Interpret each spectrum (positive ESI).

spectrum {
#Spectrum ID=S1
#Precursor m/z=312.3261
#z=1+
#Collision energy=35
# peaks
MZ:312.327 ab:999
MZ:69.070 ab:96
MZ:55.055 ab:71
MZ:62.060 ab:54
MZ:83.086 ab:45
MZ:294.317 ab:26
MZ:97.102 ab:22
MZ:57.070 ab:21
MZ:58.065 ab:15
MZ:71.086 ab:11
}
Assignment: The ion is C20H42NO+. (p = 1.00). Elutes at 10.3 min.
Annotated peaks: 55.055 C4H7+; 57.070 C4H9+; 58.065 C3H8N+; 62.060 C2H8NO+; 69.070 C5H9+; 71.086 C5H11+; 83.086 C6H11+; 97.102 C7H13+; 294.317 C20H40N+ (loss of H2O); 312.327 C20H42NO+ precursor

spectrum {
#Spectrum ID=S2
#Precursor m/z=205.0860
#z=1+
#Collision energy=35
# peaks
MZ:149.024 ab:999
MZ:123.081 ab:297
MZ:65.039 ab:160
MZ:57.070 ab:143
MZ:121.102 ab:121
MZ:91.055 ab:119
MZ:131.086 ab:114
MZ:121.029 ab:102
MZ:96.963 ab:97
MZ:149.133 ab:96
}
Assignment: The ion is C12H13O3+. Likely class: Benzene and substituted derivatives. (p = 1.00). Elutes at 10.3 min.
Annotated peaks: 57.070 C4H9+ (loss of C8H4O3); 65.039 C5H5+ (loss of C7H8O3); 91.055 C7H7+ (loss of C5H6O3); 121.029 C7H5O2+ (loss of C5H8O); 121.102 C9H13+ (loss of C3O3); 123.081 C8H11O+ (loss of C4H2O2); 131.086 C10H11+ (loss of C2H2O3); 149.024 C8H5O3+ (loss of C4H8)

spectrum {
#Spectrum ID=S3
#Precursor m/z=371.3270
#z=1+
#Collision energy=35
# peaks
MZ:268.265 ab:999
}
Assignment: Putatively Myristamidopropyl betaine (C21H43N2O3, [M]+): C(CCC)CCCCCCCCCC(=O)NCCC[N+](C)(C)CC(=O)O The spectrum does not place double bonds or branches. Elutes at 10.3 min.
Annotated peaks: 268.265 C17H34NO+ (loss of C4H9NO2)

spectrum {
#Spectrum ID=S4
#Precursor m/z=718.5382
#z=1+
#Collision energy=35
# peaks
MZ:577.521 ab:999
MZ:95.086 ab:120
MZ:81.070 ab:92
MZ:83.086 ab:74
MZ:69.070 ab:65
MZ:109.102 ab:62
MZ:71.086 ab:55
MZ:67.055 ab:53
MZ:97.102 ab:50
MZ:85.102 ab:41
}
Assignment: Fragments are those of a phosphatidylethanolamine. Mass fits PE 34:1, C39H76NO8P, as [M+H]+. Elutes at 10.3 min.
Annotated peaks: 67.055 C5H7+; 69.070 C5H9+; 71.086 C5H11+; 81.070 C6H9+; 83.086 C6H11+; 85.102 C6H13+; 95.086 C7H11+; 97.102 C7H13+; 109.102 C8H13+; 577.521 C37H69O4+ (loss of C2H8NO4P)

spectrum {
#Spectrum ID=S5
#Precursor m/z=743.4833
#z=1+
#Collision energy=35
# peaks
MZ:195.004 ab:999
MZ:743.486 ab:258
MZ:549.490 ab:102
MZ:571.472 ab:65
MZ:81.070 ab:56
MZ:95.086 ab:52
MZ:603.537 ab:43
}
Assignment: Likely formula C38H73O10P ([M+Na]+, ion C38H73NaO10P+). (p = 0.99). Elutes at 10.3 min.
Annotated peaks: 81.070 C6H9+; 95.086 C7H11+; 195.004 C3H9NaO6P+; 571.472 C35H64NaO4+ (loss of C3H9O6P); 603.537 C37H72NaO4+ (loss of CHO6P); 743.486 C38H73NaO10P+ precursor

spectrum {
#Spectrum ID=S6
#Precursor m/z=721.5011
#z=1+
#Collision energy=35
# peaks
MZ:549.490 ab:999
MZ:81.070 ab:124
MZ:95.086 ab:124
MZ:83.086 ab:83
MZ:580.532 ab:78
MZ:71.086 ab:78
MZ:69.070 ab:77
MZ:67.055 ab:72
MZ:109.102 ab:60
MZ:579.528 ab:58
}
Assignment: Likely formula C38H73O10P ([M+H]+, ion C38H74O10P+). (p = 0.97). Elutes at 10.3 min.
Annotated peaks: 67.055 C5H7+; 69.070 C5H9+; 71.086 C5H11+; 81.070 C6H9+; 83.086 C6H11+; 95.086 C7H11+; 109.102 C8H13+; 549.490 C35H65O4+ (loss of C3H9O6P)

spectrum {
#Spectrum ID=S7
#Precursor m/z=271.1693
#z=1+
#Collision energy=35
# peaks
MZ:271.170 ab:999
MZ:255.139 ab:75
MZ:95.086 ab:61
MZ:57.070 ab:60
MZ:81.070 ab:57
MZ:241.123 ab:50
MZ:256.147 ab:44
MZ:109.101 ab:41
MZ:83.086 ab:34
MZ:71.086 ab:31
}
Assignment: The ion is C18H23O2+. (p = 0.98). Elutes at 10.4 min.
Annotated peaks: 57.070 C4H9+; 71.086 C5H11+; 81.070 C6H9+ (loss of C12H14O2); 83.086 C6H11+ (loss of C12H12O2); 95.086 C7H11+ (loss of C11H12O2); 109.101 C8H13+ (loss of C10H10O2); 241.123 C16H17O2+ (loss of C2H6); 255.139 C17H19O2+ (loss of CH4); 256.147 C17H20O2+•; 271.170 C18H23O2+ precursor

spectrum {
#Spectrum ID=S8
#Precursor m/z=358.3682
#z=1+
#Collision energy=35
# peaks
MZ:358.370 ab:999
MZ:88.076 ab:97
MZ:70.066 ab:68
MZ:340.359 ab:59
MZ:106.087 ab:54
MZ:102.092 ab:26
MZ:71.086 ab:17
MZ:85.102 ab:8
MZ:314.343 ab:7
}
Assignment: Level 3: related to the [M+H]+ ion of Lauryldiethanolamine, CCCCCCCCCCCCN(CCO)CCO, with +C6H12 (+84.0939 Da). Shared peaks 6, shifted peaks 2. Likely C22H47NO2, observed as [M+H]+. Likely change: C6H12 more (longer chain). The scaffold is a hypothesis. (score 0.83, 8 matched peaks). Elutes at 10.4 min.
Annotated peaks: 70.066 C4H8N+; 71.086 C5H11+; 85.102 C6H13+; 88.076 C4H10NO+; 102.092 C5H12NO+; 106.087 C4H12NO2+; 314.343 C20H44NO+ (loss of C2H4O); 340.359 C22H46NO+ (loss of H2O); 358.370 C22H48NO2+ precursor

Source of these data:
Sample origin: Vibrio cholerae
MS platform: Thermo Fusion Orbitrap
Study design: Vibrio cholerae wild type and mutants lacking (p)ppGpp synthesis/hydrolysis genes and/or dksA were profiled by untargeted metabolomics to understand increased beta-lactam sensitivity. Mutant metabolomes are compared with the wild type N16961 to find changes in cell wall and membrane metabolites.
Sample: method: rp pos; material: bacterial cells; strain: N16961 background; factor: mutanat; sample source: Bacterial origin
Project: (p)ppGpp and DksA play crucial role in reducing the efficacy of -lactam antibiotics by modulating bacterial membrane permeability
